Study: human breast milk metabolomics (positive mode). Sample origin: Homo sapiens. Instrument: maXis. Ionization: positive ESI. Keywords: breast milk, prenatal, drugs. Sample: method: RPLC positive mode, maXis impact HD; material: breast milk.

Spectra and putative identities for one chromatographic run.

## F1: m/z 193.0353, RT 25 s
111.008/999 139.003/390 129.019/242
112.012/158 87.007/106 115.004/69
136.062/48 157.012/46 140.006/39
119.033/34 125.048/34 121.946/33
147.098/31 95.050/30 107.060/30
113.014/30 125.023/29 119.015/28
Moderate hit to Citric acid, O=C(O)CC(O)(CC(=O)O)C(=O)O; C6H8O7 as [M+H]+. The formula is firmer than the structure. Belongs to Carboxylic acids and derivatives.
Annotated peaks: m/z 157.012 C6H5O5+ (loss of 2 H2O); m/z 129.019 C5H5O4+ (loss of CH2O2 + H2O); m/z 115.004 C4H3O4+ (loss of C2H6O3); m/z 111.008 C5H3O3+ (loss of CH6O4); m/z 87.007 C3H3O3+ (loss of C3H6O4)

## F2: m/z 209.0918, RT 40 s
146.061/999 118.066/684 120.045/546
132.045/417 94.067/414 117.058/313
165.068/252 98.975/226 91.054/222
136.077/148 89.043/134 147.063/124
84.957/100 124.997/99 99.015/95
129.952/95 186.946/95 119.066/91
Level 3: C10H12N2O3 | [M+H]+ | Kynurenine or isomer | Nc1ccccc1C(=O)CC(N)C(=O)O. Class: Organic oxygen compounds / Organooxygen compounds.
Annotated peaks: m/z 146.061 C9H8NO+ (loss of CH5NO2); m/z 136.077 C8H10NO+ (loss of C2H3NO2); m/z 132.045 C8H6NO+ (loss of C2H7NO2); m/z 120.045 C7H6NO+ (loss of C3H7NO2); m/z 118.066 C8H8N+ (loss of C2H5NO3); m/z 94.067 C6H8N+ (loss of C4H5NO3); m/z 91.054 C7H7+ (loss of C3H6N2O3)

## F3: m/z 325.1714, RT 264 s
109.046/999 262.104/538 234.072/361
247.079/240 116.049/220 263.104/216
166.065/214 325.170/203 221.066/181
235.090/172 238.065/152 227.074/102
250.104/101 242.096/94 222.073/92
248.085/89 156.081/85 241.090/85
Level 2: Citalopram | C20H21FN2O | [M+H]+ | CN(C)CCCC1(c2ccc(F)cc2)OCc2cc(C#N)ccc21. Belongs to Benzenoids / Benzene and substituted derivatives.
Annotated peaks: m/z 325.170 C20H22FN2O+ precursor; m/z 250.104 C17H13FN+ (loss of C3H9NO); m/z 242.096 C15H13FNO+ (loss of C5H9N); m/z 238.065 C15H9FNO+ (loss of C5H13N); m/z 235.090 C17H12F+ (loss of C3H10N2O); m/z 222.073 C15H9FN+ (loss of C5H13NO); m/z 109.046 C7H6F+ fluorobenzyl

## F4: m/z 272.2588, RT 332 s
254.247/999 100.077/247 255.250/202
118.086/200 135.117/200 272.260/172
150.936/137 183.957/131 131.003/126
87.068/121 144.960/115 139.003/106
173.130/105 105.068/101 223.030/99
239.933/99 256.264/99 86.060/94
The ion is C16H34NO2+.
Annotated peaks: m/z 272.260 C16H34NO2+ precursor; m/z 254.247 C16H32NO+ (loss of H2O); m/z 135.117 C10H15+ (loss of C6H19NO2); m/z 118.086 C5H12NO2+ (loss of C11H22); m/z 105.068 C8H9+ (loss of C8H25NO2); m/z 100.077 C5H10NO+ (loss of C11H24O); m/z 86.060 C4H8NO+ (loss of C12H26O)

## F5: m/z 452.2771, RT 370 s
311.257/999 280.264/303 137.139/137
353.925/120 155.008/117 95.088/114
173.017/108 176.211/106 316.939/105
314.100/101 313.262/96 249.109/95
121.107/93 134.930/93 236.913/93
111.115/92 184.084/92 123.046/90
Lipid: LPE 16:1 (C21H42NO7P, [M+H]+).
Annotated peaks: m/z 311.257 C19H35O3+ (loss of C2H8NO4P); m/z 280.264 C18H34NO+ (loss of C3H9O6P)

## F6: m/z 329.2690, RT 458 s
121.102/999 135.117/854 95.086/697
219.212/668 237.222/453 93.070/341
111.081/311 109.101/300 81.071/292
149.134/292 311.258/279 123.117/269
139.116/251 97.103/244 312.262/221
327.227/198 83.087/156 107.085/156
Likely formula C19H36O4 ([M+H]+, ion C19H37O4+). Class: Glycerolipids.
Annotated peaks: m/z 311.258 C19H35O3+ (loss of H2O); m/z 237.222 C16H29O+ (loss of C3H8O3); m/z 219.212 C16H27+ (loss of C3H10O4); m/z 149.134 C11H17+ (loss of C8H20O4); m/z 135.117 C10H15+ (loss of C9H22O4); m/z 123.117 C9H15+; m/z 121.102 C9H13+; m/z 111.081 C7H11O+; m/z 109.101 C8H13+; m/z 107.085 C8H11+; m/z 97.103 C7H13+; m/z 95.086 C7H11+; m/z 93.070 C7H9+; m/z 83.087 C6H11+; m/z 81.071 C6H9+
